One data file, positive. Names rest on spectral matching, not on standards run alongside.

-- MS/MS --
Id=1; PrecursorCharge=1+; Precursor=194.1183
194.1182 | 1.00 = C11H16NO2+ precursor; 89.0598 | 0.49; 138.1281 | 0.30 = C9H16N+ (C2O2 lost); 140.0711 | 0.30 = C7H10NO2+ (C4H6 lost); 135.1171 | 0.30 = C10H15+ (CHNO2 lost); 170.9734 | 0.29;
135.0445 | 0.26 = C8H7O2+ (C3H9N lost); 168.0292 | 0.24; 124.1123 | 0.22 = C8H14N+ (C3H2O2 lost); 149.9620 | 0.20
-> Ion formula C11H16NO2+; adduct and structure open. Estimated probability 0.92. RT 168 s.

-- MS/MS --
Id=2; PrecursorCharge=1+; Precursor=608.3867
89.0598 | 1.00 = C4H9O2+; 133.0863 | 0.55 = C6H13O3+; 87.0442 | 0.13 = C4H7O2+; 177.1126 | 0.11 = C8H17O4+; 86.0966 | 0.11; 70.0656 | 0.06;
131.0710 | 0.04; 134.0897 | 0.04; 90.0632 | 0.03; 120.0812 | 0.03
-> Ion formula C26H58NO14+; adduct and structure open. Estimated probability 0.99. RT 168 s.

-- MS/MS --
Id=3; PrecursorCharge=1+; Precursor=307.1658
164.0707 | 1.00 = C9H10NO2+; 138.0918 | 0.33 = C8H12NO+; 182.0816 | 0.30 = C9H12NO3+; 152.0709 | 0.19 = C8H10NO2+; 165.0741 | 0.11; 136.0761 | 0.09 = C8H10NO+;
170.0814 | 0.08 = C8H12NO3+; 307.1657 | 0.06 = C16H23N2O4+ precursor; 126.0915 | 0.06 = C7H12NO+; 81.0337 | 0.04 = C5H5O+
-> Ion formula C16H23N2O4+; adduct and structure open. Estimated probability 0.99. RT 169 s.

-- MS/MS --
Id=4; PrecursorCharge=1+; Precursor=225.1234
150.0916 | 1.00 = C9H12NO+ (C2H5NO2 lost); 225.1234 | 0.74 = C11H17N2O3+ precursor; 181.1338 | 0.60 = C10H17N2O+ (CO2 lost); 166.0865 | 0.19 = C9H12NO2+ (C2H5NO lost); 152.0946 | 0.11; 182.1373 | 0.08;
180.1023 | 0.07 = C10H14NO2+ (CH3NO lost); 168.1021 | 0.07 = C9H14NO2+ (C2H3NO lost); 90.9767 | 0.06; 208.0969 | 0.06 = C11H14NO3+ (NH3 lost)
-> Ion C11H17N2O3+, likely [M+H]+ of C11H16N2O3; structure open. Estimated probability 0.89. RT 170 s.

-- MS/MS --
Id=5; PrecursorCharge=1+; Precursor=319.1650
257.1649 | 1.00 = C16H21N2O+ (CH2O3 lost); 301.1548 | 0.96 = C17H21N2O3+ (H2O lost); 319.1654 | 0.82 = C17H23N2O4+ precursor; 283.1442 | 0.28 = C17H19N2O2+ (2 H2O lost); 246.1364 | 0.25 = C14H18N2O2+•; 302.1580 | 0.21;
258.1686 | 0.19; 247.1443 | 0.15 = C14H19N2O2+ (C3H4O2 lost); 164.0707 | 0.13 = C9H10NO2+; 256.1334 | 0.11 = C16H18NO2+ (CH5NO2 lost)
-> Ion C17H23N2O4+, likely [M+H]+ of C17H22N2O4; structure open. Estimated probability 0.88. RT 171 s.

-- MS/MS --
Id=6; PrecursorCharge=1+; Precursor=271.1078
210.0916 | 1.00 = C14H12NO+ (CH3NO2 lost); 180.0810 | 0.97 = C13H10N+ (C2H5NO3 lost); 254.0811 | 0.68 = C15H12NO3+ (NH3 lost); 196.0761 | 0.41; 182.0967 | 0.18 = C13H12N+ (C2H3NO3 lost); 211.0950 | 0.16;
181.0839 | 0.14; 255.0846 | 0.13; 253.0971 | 0.11 = C15H13N2O2+ (H2O lost); 208.0759 | 0.08 = C14H10NO+ (CH5NO2 lost)
-> Putatively 10,11-Dihydro-10,11-dihydroxycarbamazepine (C15H14N2O3, [M+H]+): NC(=O)N1c2ccccc2C(O)C(O)c2ccccc21 Regioisomers cannot be ruled out by MS2. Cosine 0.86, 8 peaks. RT 172 s.

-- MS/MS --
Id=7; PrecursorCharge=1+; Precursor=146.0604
118.0653 | 1.00 = C8H8N+ (CO lost); 146.0603 | 0.53 = C9H8NO+ precursor; 100.1122 | 0.20; 123.9647 | 0.10; 119.0688 | 0.09; 122.0194 | 0.04;
101.1155 | 0.03; 91.0543 | 0.03
-> Ion formula C9H8NO+; adduct and structure open. Likely class: Indoles and derivatives. Estimated probability 1.00. RT 174 s.

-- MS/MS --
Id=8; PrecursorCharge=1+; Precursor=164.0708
136.0761 | 1.00 = C8H10NO+ (CO lost); 164.0707 | 0.35 = C9H10NO2+ precursor; 57.0704 | 0.16; 120.0810 | 0.14 = C8H10N+ (CO2 lost); 89.0598 | 0.14; 105.0699 | 0.10 = C8H9+ (CHNO2 lost);
137.0795 | 0.08; 55.0548 | 0.08 = C4H7+; 91.0542 | 0.04 = C7H7+ (C2H3NO2 lost); 107.0705 | 0.04
-> Ion formula C9H10NO2+; adduct and structure open. Estimated probability 0.95. RT 174 s.

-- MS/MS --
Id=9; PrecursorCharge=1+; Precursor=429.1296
210.0917 | 1.00 = C14H12NO+; 180.0810 | 0.47 = C13H10N+; 254.0813 | 0.42 = C15H12NO3+; 253.0972 | 0.24 = C15H13N2O2+; 211.0951 | 0.16; 182.0969 | 0.12 = C13H12N+;
141.0186 | 0.08 = C6H5O4+; 255.0847 | 0.07; 208.0762 | 0.06 = C14H10NO+; 86.0965 | 0.06 = C5H12N+
-> Ion C21H21N2O8+, likely [M+H]+ of C21H20N2O8; structure open. Estimated probability 0.95. RT 175 s.
Ranked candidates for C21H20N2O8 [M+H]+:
- 0.41 O=C(O)C1OC(NC(=O)N2c3ccccc3C3OC3c3ccccc32)C(O)C(O)C1O
- 0.12 O=C1Cc2ccccc2N(C(=O)NC2OC(C(=O)O)C(O)C(O)C2O)c2ccccc21
- 0.09 NC(=O)N1c2ccccc2C=C(OC2OC(C(=O)O)C(O)C(O)C2O)c2ccccc21
- 0.38 something else

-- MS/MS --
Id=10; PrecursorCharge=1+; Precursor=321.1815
196.0974 | 1.00 = C10H14NO3+; 108.0809 | 0.21 = C7H10N+; 321.1814 | 0.17 = C17H25N2O4+ precursor; 126.0916 | 0.17 = C7H12NO+; 136.0760 | 0.12 = C8H10NO+; 303.1709 | 0.11 = C17H23N2O3+ (H2O lost);
197.1007 | 0.11; 180.1020 | 0.10 = C10H14NO2+; 83.0857 | 0.09 = C6H11+; 261.1600 | 0.09 = C15H21N2O2+ (C2H4O2 lost)
-> Best ion formula, uncertain: C17H25N2O4+. Estimated probability 0.81. RT 177 s.

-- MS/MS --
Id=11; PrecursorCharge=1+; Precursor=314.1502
269.0922 | 1.00 = C15H13N2O3+ (C2H7N lost); 226.0863 | 0.53 = C14H12NO2+ (C3H8N2O lost); 270.0957 | 0.18; 224.0707 | 0.12 = C14H10NO2+ (C3H10N2O lost); 210.0917 | 0.11 = C14H12NO+; 254.0812 | 0.11 = C15H12NO3+ (C2H8N2 lost);
253.0973 | 0.08 = C15H13N2O2+ (C2H7NO lost); 227.0897 | 0.08; 180.0810 | 0.06 = C13H10N+; 271.1085 | 0.06 = C15H15N2O3+ (C2H5N lost)
-> Ion C17H20N3O3+; neutral C17H19N3O3, RDBE 10; structure open. RT 177 s.

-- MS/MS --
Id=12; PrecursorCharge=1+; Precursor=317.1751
169.1014 | 1.00 = C13H13+; 239.1432 | 0.77 = C17H19O+ (C2H6O3 lost); 229.1588 | 0.74 = C16H21O+ (C3H4O3 lost); 195.1174 | 0.64 = C15H15+; 221.1327 | 0.64 = C17H17+ (C2H8O4 lost); 171.1170 | 0.54 = C13H15+;
213.1278 | 0.51 = C15H17O+; 197.1331 | 0.49 = C15H17+; 257.1537 | 0.48 = C17H21O2+ (C2H4O2 lost); 173.0965 | 0.46 = C12H13O+
-> Ion formula C19H25O4+; adduct and structure open. Estimated probability 1.00. RT 180 s.

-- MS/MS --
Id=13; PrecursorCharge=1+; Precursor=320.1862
133.0652 | 1.00 = C9H9O+; 196.0974 | 0.36 = C10H14NO3+; 173.0964 | 0.30 = C12H13O+; 147.0808 | 0.22 = C10H11O+; 191.1070 | 0.16 = C12H15O2+; 267.1383 | 0.15 = C18H19O2+ (2 H2O + NH3 lost);
239.1067 | 0.11 = C16H15O2+ (C2H11NO2 lost); 285.1243 | 0.10; 134.0684 | 0.10; 84.0445 | 0.09
-> Ion formula C18H26NO4+; adduct and structure open. Estimated probability 1.00. RT 180 s.

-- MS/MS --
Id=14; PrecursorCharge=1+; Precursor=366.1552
149.0600 | 1.00 = C9H9O2+; 123.0443 | 0.89 = C7H7O2+; 121.0651 | 0.40 = C8H9O+; 150.0633 | 0.11; 167.0705 | 0.09 = C9H11O3+; 124.0478 | 0.08;
180.1026 | 0.06 = C10H14NO2+; 276.0427 | 0.05; 122.0685 | 0.04; 81.0337 | 0.04
-> Ion C18H24NO7+, likely [M+NH4]+ of C18H20O7; structure open. Estimated probability 0.90. RT 181 s.

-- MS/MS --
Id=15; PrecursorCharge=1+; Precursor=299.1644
197.1330 | 1.00 = C15H17+; 239.1431 | 0.34 = C17H19O+ (C2H4O2 lost); 195.1174 | 0.32 = C15H15+; 221.1326 | 0.26 = C17H17+ (C2H6O3 lost); 155.0857 | 0.25 = C12H11+; 169.1013 | 0.19 = C13H13+;
281.1537 | 0.17 = C19H21O2+ (H2O lost); 157.1013 | 0.17 = C12H13+; 198.1364 | 0.16; 211.1484 | 0.15 = C16H19+ (C3H4O3 lost)
-> Ion formula C19H23O3+; adduct and structure open. Estimated probability 1.00. RT 181 s.

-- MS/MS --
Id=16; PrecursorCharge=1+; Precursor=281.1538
221.1326 | 1.00 = C17H17+ (C2H4O2 lost); 263.1432 | 0.44 = C19H19O+ (H2O lost); 222.1360 | 0.21; 235.1482 | 0.17 = C18H19+ (CH2O2 lost); 245.1326 | 0.16 = C19H17+ (2 H2O lost); 281.1536 | 0.16 = C19H21O2+ precursor;
195.1175 | 0.15 = C15H15+ (C4H6O2 lost); 169.1014 | 0.14 = C13H13+; 219.1170 | 0.12 = C17H15+ (C2H6O2 lost); 264.1467 | 0.10
-> Ion formula C19H21O2+; adduct and structure open. Estimated probability 1.00. RT 181 s.

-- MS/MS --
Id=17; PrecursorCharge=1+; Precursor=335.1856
187.1121 | 1.00 = C13H15O+; 281.1173 | 0.72; 133.0651 | 0.55 = C9H9O+; 169.1013 | 0.52 = C13H13+; 239.1431 | 0.48 = C17H19O+ (C2H8O4 lost); 257.1537 | 0.48 = C17H21O2+ (C2H6O3 lost);
299.1642 | 0.45 = C19H23O3+ (2 H2O lost); 171.1170 | 0.42 = C13H15+; 195.1174 | 0.40; 173.0964 | 0.40 = C12H13O+
-> Ion formula C19H27O5+; adduct and structure open. Estimated probability 0.98. RT 182 s.

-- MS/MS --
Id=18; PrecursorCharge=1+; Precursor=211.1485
155.0857 | 1.00 = C12H11+ (C4H8 lost); 211.1484 | 0.73 = C16H19+ precursor; 169.1013 | 0.59 = C13H13+ (C3H6 lost); 143.0858 | 0.18 = C11H11+ (C5H8 lost); 156.0886 | 0.13; 157.1013 | 0.13 = C12H13+ (C4H6 lost);
105.0700 | 0.12 = C8H9+; 183.1173 | 0.09 = C14H15+ (C2H4 lost); 170.1042 | 0.08; 119.0858 | 0.06 = C9H11+ (C7H8 lost)
-> Ion formula C16H19+; adduct and structure open. Estimated probability 0.99. RT 182 s.

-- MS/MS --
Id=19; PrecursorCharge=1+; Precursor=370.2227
197.1331 | 1.00 = C15H17+; 211.1485 | 0.88 = C16H19+; 169.1013 | 0.82 = C13H13+; 221.1327 | 0.68 = C17H17+; 281.1538 | 0.68 = C19H21O2+ (H11NO4 lost); 239.1432 | 0.63 = C17H19O+;
195.1174 | 0.62 = C15H15+; 299.1643 | 0.54 = C19H23O3+ (H9NO3 lost); 263.1432 | 0.50; 187.1121 | 0.45 = C13H15O+
-> Ion C19H32NO6+, likely [M+NH4]+ of C19H28O6; structure open. Estimated probability 0.93. RT 182 s.

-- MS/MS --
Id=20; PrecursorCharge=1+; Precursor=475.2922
229.1548 | 1.00 = C11H21N2O3+; 70.0655 | 0.86 = C4H8N+; 120.0811 | 0.27 = C8H10N+; 72.0811 | 0.17 = C4H10N+; 230.1584 | 0.12; 219.1493 | 0.11 = C13H19N2O+;
86.0966 | 0.07 = C5H12N+; 71.0688 | 0.03
-> Ion formula C25H39N4O5+; adduct and structure open. Estimated probability 1.00. RT 183 s.

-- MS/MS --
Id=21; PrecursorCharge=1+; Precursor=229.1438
147.1172 | 1.00 = C11H15+ (CH6O4 lost); 229.1436 | 0.73 = C12H21O4+ precursor; 165.1277 | 0.49 = C11H17O+ (CH2O2 + H2O lost); 81.0701 | 0.32 = C6H9+; 123.1171 | 0.26 = C9H15+; 175.1122 | 0.22 = C12H15O+ (3 H2O lost);
119.0858 | 0.22 = C9H11+; 157.1014 | 0.20 = C12H13+ (H8O4 lost); 105.0700 | 0.20 = C8H9+; 121.1015 | 0.18 = C9H13+
-> C12H20O4, [M+H]+: FA 12:2;O2 or an isomer (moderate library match). Only the carbons, unsaturation and extra oxygens of the chain are known. RT 185 s.

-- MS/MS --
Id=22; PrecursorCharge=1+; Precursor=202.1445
86.0966 | 1.00 = C5H12N+; 132.1023 | 0.39 = C6H14NO2+ (C4H6O lost); 156.1384 | 0.13 = C9H18NO+ (CH2O2 lost); 71.0495 | 0.10 = C4H7O+; 87.0999 | 0.06; 69.0702 | 0.04
-> Ion C10H20NO3+, likely [M+H]+ of C10H19NO3; structure open. Estimated probability 0.99. RT 185 s.

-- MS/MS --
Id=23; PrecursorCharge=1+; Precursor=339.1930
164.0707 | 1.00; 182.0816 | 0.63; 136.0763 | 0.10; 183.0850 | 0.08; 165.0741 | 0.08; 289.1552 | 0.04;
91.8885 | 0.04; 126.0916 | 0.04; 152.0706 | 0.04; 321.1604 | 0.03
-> No annotation. RT 186 s.

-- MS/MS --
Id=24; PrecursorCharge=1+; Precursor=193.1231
135.1172 | 1.00 = C10H15+ (C2H2O2 lost); 135.0444 | 0.38 = C8H7O2+ (C4H10 lost); 89.0599 | 0.31; 170.9735 | 0.24; 133.1016 | 0.17 = C10H13+ (C2H4O2 lost); 141.9708 | 0.16;
193.1231 | 0.15 = C12H17O2+ precursor; 107.0857 | 0.14 = C8H11+ (C4H6O2 lost); 93.0700 | 0.14 = C7H9+; 58.0657 | 0.13
-> Ion formula C12H17O2+; adduct and structure open. Estimated probability 0.92. RT 187 s.

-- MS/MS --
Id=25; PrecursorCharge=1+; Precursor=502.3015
187.1121 | 1.00 = C13H15O+; 227.1431 | 0.80 = C16H19O+; 297.1486 | 0.77; 169.1013 | 0.59 = C13H13+; 237.1274 | 0.54 = C17H17O+; 145.1014 | 0.48 = C11H13+;
315.1591 | 0.46; 255.1380 | 0.44 = C17H19O2+; 333.1697 | 0.44; 279.1380 | 0.41
-> Ion C25H44NO9+, likely [M+NH4]+ of C25H40O9; structure open. Estimated probability 0.95. RT 187 s.

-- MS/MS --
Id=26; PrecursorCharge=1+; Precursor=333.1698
133.0651 | 1.00 = C9H9O+; 237.1276 | 0.88 = C17H17O+ (C2H8O4 lost); 281.1173 | 0.88 = C18H17O3+ (CH8O2 lost); 187.1122 | 0.71 = C13H15O+; 211.1120 | 0.60 = C15H15O+; 209.1328 | 0.52 = C16H17+;
145.1015 | 0.52 = C11H13+; 169.1015 | 0.51 = C13H13+; 183.1173 | 0.47 = C14H15+; 195.1174 | 0.41 = C15H15+
-> Ion formula C19H25O5+; adduct and structure open. Estimated probability 0.99. May be an in-source fragment of scan 25. RT 187 s.

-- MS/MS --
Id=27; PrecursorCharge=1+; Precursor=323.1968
168.1021 | 1.00 = C9H14NO2+; 108.0809 | 0.49 = C7H10N+; 180.1022 | 0.43 = C10H14NO2+; 305.1861 | 0.17 = C17H25N2O3+ (H2O lost); 166.0865 | 0.15 = C9H12NO2+; 169.1054 | 0.11;
245.1649 | 0.08 = C15H21N2O+ (C2H6O3 lost); 138.0917 | 0.07 = C8H12NO+; 156.1020 | 0.07 = C8H14NO2+; 150.0916 | 0.05 = C9H12NO+
-> Best ion formula, uncertain: C17H27N2O4+. Estimated probability 0.64. RT 188 s.

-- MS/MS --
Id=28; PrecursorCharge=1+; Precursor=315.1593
227.1431 | 1.00 = C16H19O+ (C3H4O3 lost); 133.0651 | 0.65 = C9H9O+; 177.0550 | 0.54 = C10H9O3+; 237.1277 | 0.53 = C17H17O+ (C2H6O3 lost); 169.1013 | 0.49 = C13H13+; 297.1485 | 0.38 = C19H21O3+ (H2O lost);
195.1178 | 0.32 = C15H15+; 275.0798 | 0.31; 254.0814 | 0.25; 253.0971 | 0.23
-> Level 4: C19H23O4+. Possibly an in-source product of scan 25. RT 188 s.

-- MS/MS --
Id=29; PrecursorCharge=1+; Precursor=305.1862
180.1022 | 1.00 = C10H14NO2+; 166.0864 | 0.32 = C9H12NO2+; 138.0917 | 0.19 = C8H12NO+; 245.1649 | 0.18 = C15H21N2O+ (C2H4O2 lost); 305.1860 | 0.14 = C17H25N2O3+ precursor; 181.1055 | 0.12;
124.0760 | 0.09 = C7H10NO+; 108.0809 | 0.08 = C7H10N+; 95.0856 | 0.07 = C7H11+; 168.1021 | 0.06 = C9H14NO2+
-> Ion formula C17H25N2O3+; adduct and structure open. Estimated probability 0.98. RT 189 s.

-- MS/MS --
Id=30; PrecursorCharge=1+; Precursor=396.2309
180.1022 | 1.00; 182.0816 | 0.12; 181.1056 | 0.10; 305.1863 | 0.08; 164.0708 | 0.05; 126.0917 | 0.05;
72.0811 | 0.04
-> No annotation. RT 189 s.

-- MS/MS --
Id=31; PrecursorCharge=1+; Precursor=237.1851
95.0856 | 1.00 = C7H11+; 109.1014 | 0.47 = C8H13+; 237.1851 | 0.41 = C15H25O2+ precursor; 81.0701 | 0.36 = C6H9+; 121.1014 | 0.29 = C9H13+; 123.1171 | 0.18 = C9H15+;
97.1013 | 0.12 = C7H13+; 177.1641 | 0.11 = C13H21+ (C2H4O2 lost); 107.0856 | 0.11 = C8H11+; 195.1175 | 0.10
-> Ion C15H25O2+, likely [M+H]+ of C15H24O2; structure open. Estimated probability 0.87. RT 189 s.

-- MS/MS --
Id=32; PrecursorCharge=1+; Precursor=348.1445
295.0966 | 1.00 = C18H15O4+ (2 H2O + NH3 lost); 267.1017 | 0.28 = C17H15O3+ (CH7NO3 lost); 296.1000 | 0.23; 313.1071 | 0.12 = C18H17O5+ (H2O + NH3 lost); 249.0912 | 0.10 = C17H13O2+ (CH9NO4 lost); 268.1052 | 0.06;
221.0962 | 0.05 = C16H13O+; 331.1540 | 0.05; 277.2164 | 0.04; 313.1437 | 0.04
-> Ion C18H22NO6+, likely [M+NH4]+ of C18H18O6; structure open. Estimated probability 0.98. RT 190 s.
Ranked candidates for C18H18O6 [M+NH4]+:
- 0.21 O=C(O)CCc1ccc(O)c(-c2cc(CCC(=O)O)ccc2O)c1
- 0.05 2,2-bis(3-hydroxyphenyl)hexanedioic acid, O=C(O)CCCC(C(=O)O)(c1cccc(O)c1)c1cccc(O)c1
- 0.74 something else

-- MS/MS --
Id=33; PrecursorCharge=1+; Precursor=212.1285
149.0600 | 1.00 = C9H9O2+ (C2H9NO lost); 105.0337 | 0.74 = C7H5O+; 126.0917 | 0.49; 150.0633 | 0.30; 212.1285 | 0.28 = C11H18NO3+ precursor; 83.0857 | 0.26 = C6H11+;
55.0548 | 0.22 = C4H7+; 194.1181 | 0.19 = C11H16NO2+ (H2O lost); 106.0370 | 0.15; 166.1228 | 0.11 = C10H16NO+ (CH2O2 lost)
-> Ion formula C11H18NO3+; adduct and structure open. Estimated probability 1.00. RT 190 s.

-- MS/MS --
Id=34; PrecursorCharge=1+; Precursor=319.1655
166.0864 | 1.00 = C9H12NO2+; 148.0760 | 0.86 = C9H10NO+; 194.0817 | 0.47 = C10H12NO3+; 273.1599 | 0.41 = C16H21N2O2+ (CH2O2 lost); 301.1549 | 0.22 = C17H21N2O3+ (H2O lost); 167.0897 | 0.10;
274.1635 | 0.08; 149.0789 | 0.08; 319.1649 | 0.05 = C17H23N2O4+ precursor; 302.1581 | 0.05
-> Ion C17H23N2O4+, likely [M+H]+ of C17H22N2O4; structure open. Estimated probability 0.96. RT 192 s.

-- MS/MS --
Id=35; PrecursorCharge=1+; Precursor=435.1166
301.0949 | 1.00 = C17H14N2NaO2+; 435.1164 | 0.83 = C21H20N2NaO7+ precursor; 259.0842 | 0.49 = C15H12N2NaO+; 157.0108 | 0.22 = C4H6NaO5+; 331.1053 | 0.19 = C18H16N2NaO3+; 302.0981 | 0.17;
86.0966 | 0.10 = C5H12N+; 260.0880 | 0.09; 316.0008 | 0.07; 417.1053 | 0.06 = C21H18N2NaO6+ (H2O lost)
-> Ion C21H20N2NaO7+, likely [M+Na]+ of C21H20N2O7; structure open. Likely class: Benzazepines. Another ion of the same compound would help confirm this. Estimated probability 0.92. RT 194 s.

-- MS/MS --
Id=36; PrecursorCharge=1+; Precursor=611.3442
344.1730 | 1.00 = C19H24N2O4+•; 468.2495 | 0.45 = C26H34N3O5+; 301.1548 | 0.35 = C17H21N2O3+; 343.1654 | 0.35 = C19H23N2O4+; 345.1767 | 0.21; 180.1022 | 0.18 = C10H14NO2+;
469.2528 | 0.16; 126.0916 | 0.14 = C7H12NO+; 593.3337 | 0.13 = C33H45N4O6+ (H2O lost); 285.1596 | 0.12 = C17H21N2O2+
-> Ion C33H47N4O7+, likely [M+H]+ of C33H46N4O7; structure open. Estimated probability 0.97. RT 194 s.

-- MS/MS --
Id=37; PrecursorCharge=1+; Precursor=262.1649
227.1279 | 1.00 = C12H19O4+ (H2O + NH3 lost); 191.1071 | 0.69 = C12H15O2+ (H9NO3 lost); 181.1226 | 0.40 = C11H17O2+ (CH7NO3 lost); 209.1176 | 0.31 = C12H17O3+ (2 H2O + NH3 lost); 163.1118 | 0.29 = C11H15O+ (CH9NO4 lost); 111.0442 | 0.25 = C6H7O2+;
228.1313 | 0.15; 109.1014 | 0.12 = C8H13+; 153.1277 | 0.09 = C10H17O+; 192.1104 | 0.09
-> Ion C12H24NO5+, likely [M+NH4]+ of C12H20O5; structure open. Estimated probability 0.99. RT 194 s.
Ranked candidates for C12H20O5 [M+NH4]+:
- 0.30 4-Oxododecanedioic acid, O=C(O)CCCCCCCC(=O)CCC(=O)O
- 0.04 6-Oxododecanedioic acid, O=C(O)CCCCCC(=O)CCCCC(=O)O
- 0.66 something else

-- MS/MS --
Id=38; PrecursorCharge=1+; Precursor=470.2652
345.1813 | 1.00 = C19H25N2O4+; 470.2656 | 0.66 = C26H36N3O5+ precursor; 126.0917 | 0.25 = C7H12NO+; 346.1854 | 0.24; 180.1024 | 0.24 = C10H14NO2+; 55.0548 | 0.19 = C4H7+;
83.0857 | 0.19 = C6H11+; 166.0865 | 0.19 = C9H12NO2+; 86.0966 | 0.16 = C5H12N+; 110.0714 | 0.13 = C5H8N3+
-> Ion formula C26H36N3O5+; adduct and structure open. Possibly formed in the source. Estimated probability 0.93. RT 195 s.

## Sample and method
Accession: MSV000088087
